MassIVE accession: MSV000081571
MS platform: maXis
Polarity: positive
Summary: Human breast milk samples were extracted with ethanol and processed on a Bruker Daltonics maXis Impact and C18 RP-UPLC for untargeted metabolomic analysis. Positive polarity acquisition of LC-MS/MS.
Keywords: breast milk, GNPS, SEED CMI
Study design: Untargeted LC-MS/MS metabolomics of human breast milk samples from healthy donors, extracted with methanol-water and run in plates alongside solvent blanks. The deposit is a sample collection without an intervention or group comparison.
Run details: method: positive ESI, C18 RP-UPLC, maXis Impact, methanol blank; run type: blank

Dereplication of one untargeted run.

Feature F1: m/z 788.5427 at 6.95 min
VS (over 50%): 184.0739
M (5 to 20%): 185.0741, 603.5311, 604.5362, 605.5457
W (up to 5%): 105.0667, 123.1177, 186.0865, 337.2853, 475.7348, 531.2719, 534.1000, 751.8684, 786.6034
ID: Ion C42H79NO10P+, likely [M+H]+ of C42H78NO10P; structure open. Class: Glycerophospholipids. (p = 0.96).
Peaks: m/z 123.1177 C9H15+

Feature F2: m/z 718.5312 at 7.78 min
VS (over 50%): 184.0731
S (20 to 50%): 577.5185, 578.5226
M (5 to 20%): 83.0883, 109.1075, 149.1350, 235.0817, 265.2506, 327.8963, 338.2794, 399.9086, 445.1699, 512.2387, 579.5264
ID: Unassigned.

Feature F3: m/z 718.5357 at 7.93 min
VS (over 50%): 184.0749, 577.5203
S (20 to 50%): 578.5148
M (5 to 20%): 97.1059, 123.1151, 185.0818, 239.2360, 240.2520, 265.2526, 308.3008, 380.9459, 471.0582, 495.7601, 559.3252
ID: Composition C39H77NO8P+; not identified further. Class: Glycerophospholipids. (p = 1.00).
Peaks: m/z 185.0818 C9H13O4+ | m/z 239.2360 C16H31O+ | m/z 265.2526 C18H33O+ | m/z 577.5203 C37H69O4+ | m/z 578.5148 C36H68NO4+

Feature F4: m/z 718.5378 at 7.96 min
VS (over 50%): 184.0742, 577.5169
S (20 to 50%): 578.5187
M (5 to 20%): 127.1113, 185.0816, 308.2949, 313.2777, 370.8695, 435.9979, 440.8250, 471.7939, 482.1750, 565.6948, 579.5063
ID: Composition C39H77NO8P+; not identified further. Class: Glycerophospholipids. (p = 1.00).
Peaks: m/z 127.1113 C8H15O+ | m/z 185.0816 C9H13O4+ | m/z 308.2949 C20H38NO+ | m/z 577.5169 C37H69O4+

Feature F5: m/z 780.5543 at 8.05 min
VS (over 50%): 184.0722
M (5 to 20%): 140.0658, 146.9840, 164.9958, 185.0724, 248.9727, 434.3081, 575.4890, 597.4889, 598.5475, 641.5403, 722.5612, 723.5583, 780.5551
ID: Composition C44H79NO8P+; not identified further. Class: Glycerophospholipids. (p = 0.91).
Peaks: m/z 146.9840 C4H4O4P+ | m/z 597.4889 C39H65O4+ | m/z 722.5612 C43H79O6P+• | m/z 780.5551 precursor

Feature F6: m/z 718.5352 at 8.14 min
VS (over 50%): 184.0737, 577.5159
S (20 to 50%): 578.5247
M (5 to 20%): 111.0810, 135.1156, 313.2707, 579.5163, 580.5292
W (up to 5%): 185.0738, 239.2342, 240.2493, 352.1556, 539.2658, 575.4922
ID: Composition C39H77NO8P+; not identified further. Class: Glycerophospholipids. (p = 1.00).
Peaks: m/z 111.0810 C7H11O+ | m/z 577.5159 C37H69O4+ | m/z 578.5247 C33H73NO4P+

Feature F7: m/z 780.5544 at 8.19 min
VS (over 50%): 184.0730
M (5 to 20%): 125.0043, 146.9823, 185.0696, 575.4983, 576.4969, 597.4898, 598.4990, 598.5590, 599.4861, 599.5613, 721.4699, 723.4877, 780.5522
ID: Ion C44H79NO8P+, likely [M+H]+ of C44H78NO8P; structure open. (p = 0.94).
Peaks: m/z 576.4969 C36H66NO4+ | m/z 597.4898 C39H65O4+ | m/z 780.5522 precursor

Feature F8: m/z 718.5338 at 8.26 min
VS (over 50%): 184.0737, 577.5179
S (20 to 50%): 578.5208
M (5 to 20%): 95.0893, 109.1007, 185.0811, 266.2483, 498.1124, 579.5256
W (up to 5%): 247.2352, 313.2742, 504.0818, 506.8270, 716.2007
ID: Composition C39H77NO8P+; not identified further. Class: Glycerophospholipids. (p = 1.00).
Peaks: m/z 109.1007 C8H13+ | m/z 185.0811 C9H13O4+ | m/z 266.2483 C17H32NO+ | m/z 313.2742 C19H37O3+ | m/z 577.5179 C37H69O4+

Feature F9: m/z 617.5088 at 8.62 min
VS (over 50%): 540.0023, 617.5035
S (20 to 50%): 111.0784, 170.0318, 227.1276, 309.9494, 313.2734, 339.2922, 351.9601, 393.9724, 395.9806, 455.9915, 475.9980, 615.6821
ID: No confident match or formula.

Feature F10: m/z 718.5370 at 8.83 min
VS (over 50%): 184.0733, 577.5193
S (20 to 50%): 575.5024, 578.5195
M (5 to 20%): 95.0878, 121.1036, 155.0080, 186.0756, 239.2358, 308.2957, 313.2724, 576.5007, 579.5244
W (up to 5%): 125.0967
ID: Composition C39H77NO8P+; not identified further. (p = 1.00).
Peaks: m/z 125.0967 C8H13O+ | m/z 239.2358 C16H31O+ | m/z 308.2957 C20H38NO+ | m/z 313.2724 C19H37O3+ | m/z 575.5024 C37H67O4+ | m/z 576.5007 C36H66NO4+ | m/z 577.5193 C37H69O4+

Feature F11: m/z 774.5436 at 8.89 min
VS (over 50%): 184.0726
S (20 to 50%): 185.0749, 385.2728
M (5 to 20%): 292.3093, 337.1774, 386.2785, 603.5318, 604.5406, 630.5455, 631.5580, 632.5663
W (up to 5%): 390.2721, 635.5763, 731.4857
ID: Tentative composition C45H77NO7P+. Class: Glycerophospholipids. (p = 0.81).
Peaks: m/z 337.1774 C15H30O6P+ | m/z 603.5318 C39H71O4+ | m/z 630.5455 C40H72NO4+ | m/z 635.5763 C44H75O2+

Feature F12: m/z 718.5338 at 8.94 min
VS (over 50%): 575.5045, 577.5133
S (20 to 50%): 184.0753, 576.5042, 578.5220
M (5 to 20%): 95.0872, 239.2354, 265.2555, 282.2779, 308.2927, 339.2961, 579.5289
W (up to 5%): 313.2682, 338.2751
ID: Composition C39H77NO8P+; not identified further. Class: Glycerophospholipids. (p = 0.99).
Peaks: m/z 282.2779 C18H36NO+ | m/z 575.5045 C37H67O4+

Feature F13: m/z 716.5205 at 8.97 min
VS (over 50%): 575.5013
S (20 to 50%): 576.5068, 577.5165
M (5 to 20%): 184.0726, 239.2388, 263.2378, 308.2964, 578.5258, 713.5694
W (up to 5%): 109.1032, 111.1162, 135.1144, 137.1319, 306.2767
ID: Composition C39H75NO8P+; not identified further. Class: Glycerophospholipids. (p = 1.00).
Peaks: m/z 137.1319 C10H17+ | m/z 263.2378 C18H31O+ | m/z 308.2964 C20H38NO+ | m/z 575.5013 C37H67O4+ | m/z 577.5165 C37H69O4+

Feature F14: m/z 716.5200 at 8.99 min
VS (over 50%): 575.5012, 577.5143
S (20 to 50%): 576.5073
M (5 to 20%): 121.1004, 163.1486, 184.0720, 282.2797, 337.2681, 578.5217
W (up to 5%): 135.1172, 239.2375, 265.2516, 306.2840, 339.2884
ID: Composition C39H75NO8P+; not identified further. Class: Glycerophospholipids. (p = 1.00).
Peaks: m/z 121.1004 C9H13+ | m/z 163.1486 C12H19+ | m/z 239.2375 C16H31O+ | m/z 265.2516 C18H33O+ | m/z 282.2797 C18H36NO+ | m/z 575.5012 C37H67O4+

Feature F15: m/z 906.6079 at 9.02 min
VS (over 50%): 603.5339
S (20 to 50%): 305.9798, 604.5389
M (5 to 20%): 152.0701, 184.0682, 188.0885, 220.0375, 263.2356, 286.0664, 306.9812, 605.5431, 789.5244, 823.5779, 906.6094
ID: Ion C47H89NO13P+, likely [M+H]+ of C47H88NO13P; structure open. Class: Glycerophospholipids. (p = 0.93).
Possible structures for C47H88NO13P [M+H]+ (probability): 0.46 CCCCCC=CCC=CCCCCCCCC(=O)OC(COC(=O)CCCCCCCCCCCCCCCCC)COP(=O)(O)OCCNCC1(O)OCC(O)C(O)C1O | 0.54 not listed
Peaks: m/z 152.0701 C8H10NO2+ | m/z 220.0375 C7H11NO5P+ | m/z 263.2356 C18H31O+ | m/z 603.5339 C39H71O4+ | m/z 789.5244 C42H78O11P+ | m/z 906.6094 precursor

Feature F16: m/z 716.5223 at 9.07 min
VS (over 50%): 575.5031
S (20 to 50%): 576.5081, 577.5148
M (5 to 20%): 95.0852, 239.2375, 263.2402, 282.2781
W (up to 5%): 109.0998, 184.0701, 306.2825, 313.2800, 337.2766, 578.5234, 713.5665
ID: Level 3: PE 34:2 | C39H74NO8P | [M+H]+.
Peaks: m/z 95.0852 C7H11+ | m/z 239.2375 C16H31O+ | m/z 282.2781 C18H36NO+ | m/z 575.5031 C37H67O4+

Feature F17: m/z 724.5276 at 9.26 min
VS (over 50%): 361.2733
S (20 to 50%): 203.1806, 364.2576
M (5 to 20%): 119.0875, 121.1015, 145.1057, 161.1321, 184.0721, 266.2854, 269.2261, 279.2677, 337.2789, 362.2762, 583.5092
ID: Composition C41H75NO7P+; not identified further. (p = 1.00).
Peaks: m/z 121.1015 C9H13+ | m/z 161.1321 C12H17+ | m/z 266.2854 C18H36N+ | m/z 269.2261 C20H29+ | m/z 279.2677 C19H35O+ | m/z 361.2733 C23H37O3+ | m/z 583.5092 C39H67O3+

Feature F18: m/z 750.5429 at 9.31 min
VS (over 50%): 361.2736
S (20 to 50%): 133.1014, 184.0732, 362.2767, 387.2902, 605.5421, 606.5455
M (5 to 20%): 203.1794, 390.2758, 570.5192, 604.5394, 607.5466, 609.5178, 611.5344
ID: Composition C43H77NO7P+; not identified further. Class: Glycerophospholipids. (p = 0.99).
Peaks: m/z 133.1014 C10H13+ | m/z 203.1794 C15H23+ | m/z 361.2736 C23H37O3+ | m/z 387.2902 C25H39O3+ | m/z 390.2758 C20H41NO4P+ | m/z 604.5394 C39H72O4+• | m/z 606.5455 C38H72NO4+

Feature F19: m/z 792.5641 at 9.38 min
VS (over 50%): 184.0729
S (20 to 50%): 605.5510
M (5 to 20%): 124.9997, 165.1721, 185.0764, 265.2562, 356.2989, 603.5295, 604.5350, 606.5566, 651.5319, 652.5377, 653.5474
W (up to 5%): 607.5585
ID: Unknown.

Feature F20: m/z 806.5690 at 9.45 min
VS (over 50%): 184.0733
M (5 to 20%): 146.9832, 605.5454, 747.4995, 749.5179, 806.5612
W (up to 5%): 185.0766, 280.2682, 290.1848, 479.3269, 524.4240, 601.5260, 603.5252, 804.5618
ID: Ion C46H81NO8P+, likely [M+H]+ of C46H80NO8P; structure open. Class: Glycerophospholipids. (p = 0.91).
Peaks: m/z 146.9832 C4H4O4P+ | m/z 747.4995 C43H72O8P+ loss of C3H9N | m/z 806.5612 precursor

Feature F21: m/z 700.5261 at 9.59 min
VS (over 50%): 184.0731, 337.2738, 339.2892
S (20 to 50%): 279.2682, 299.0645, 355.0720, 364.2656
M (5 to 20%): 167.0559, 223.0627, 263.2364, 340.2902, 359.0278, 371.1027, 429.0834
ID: Composition C39H75NO7P+; not identified further. (p = 0.97).
Peaks: m/z 263.2364 C18H31O+ | m/z 279.2682 C19H35O+ | m/z 337.2738 C21H37O3+ | m/z 339.2892 C21H39O3+

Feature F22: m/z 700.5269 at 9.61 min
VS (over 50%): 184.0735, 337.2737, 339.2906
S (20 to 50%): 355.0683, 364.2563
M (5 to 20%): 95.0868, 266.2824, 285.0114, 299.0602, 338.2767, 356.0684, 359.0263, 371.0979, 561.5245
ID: Composition C39H75NO7P+; not identified further. Class: Glycerophospholipids. (p = 0.92).
Peaks: m/z 337.2737 C21H37O3+ | m/z 339.2906 C21H39O3+ | m/z 561.5245 C37H69O3+

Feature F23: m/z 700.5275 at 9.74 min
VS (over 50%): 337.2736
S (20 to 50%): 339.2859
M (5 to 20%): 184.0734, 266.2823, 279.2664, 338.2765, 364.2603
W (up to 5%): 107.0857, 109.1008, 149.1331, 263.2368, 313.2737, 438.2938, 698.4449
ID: Ion C39H75NO7P+, likely [M+H]+ of C39H74NO7P; structure open. (p = 0.95).
Peaks: m/z 107.0857 C8H11+ | m/z 109.1008 C8H13+ | m/z 149.1331 C11H17+ | m/z 263.2368 C18H31O+ | m/z 337.2736 C21H37O3+ | m/z 364.2603 C18H39NO4P+

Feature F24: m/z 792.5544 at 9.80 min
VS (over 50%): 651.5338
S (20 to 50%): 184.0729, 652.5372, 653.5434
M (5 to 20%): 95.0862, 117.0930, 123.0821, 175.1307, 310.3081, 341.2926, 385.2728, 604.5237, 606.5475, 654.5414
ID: Composition C45H79NO8P+; not identified further. (p = 0.99).
Peaks: m/z 95.0862 C7H11+ | m/z 606.5475 C38H72NO4+ | m/z 651.5338 C43H71O4+

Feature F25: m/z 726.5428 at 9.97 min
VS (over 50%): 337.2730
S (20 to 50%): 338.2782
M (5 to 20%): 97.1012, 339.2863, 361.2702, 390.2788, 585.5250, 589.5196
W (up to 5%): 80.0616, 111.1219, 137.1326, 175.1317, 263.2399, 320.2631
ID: Ion C41H77NO7P+, likely [M+H]+ of C41H76NO7P; structure open. Class: Glycerophospholipids. (p = 0.98).
Peaks: m/z 97.1012 C7H13+ | m/z 137.1326 C10H17+ | m/z 337.2730 C21H37O3+ | m/z 585.5250 C39H69O3+ | m/z 589.5196 C38H69O4+
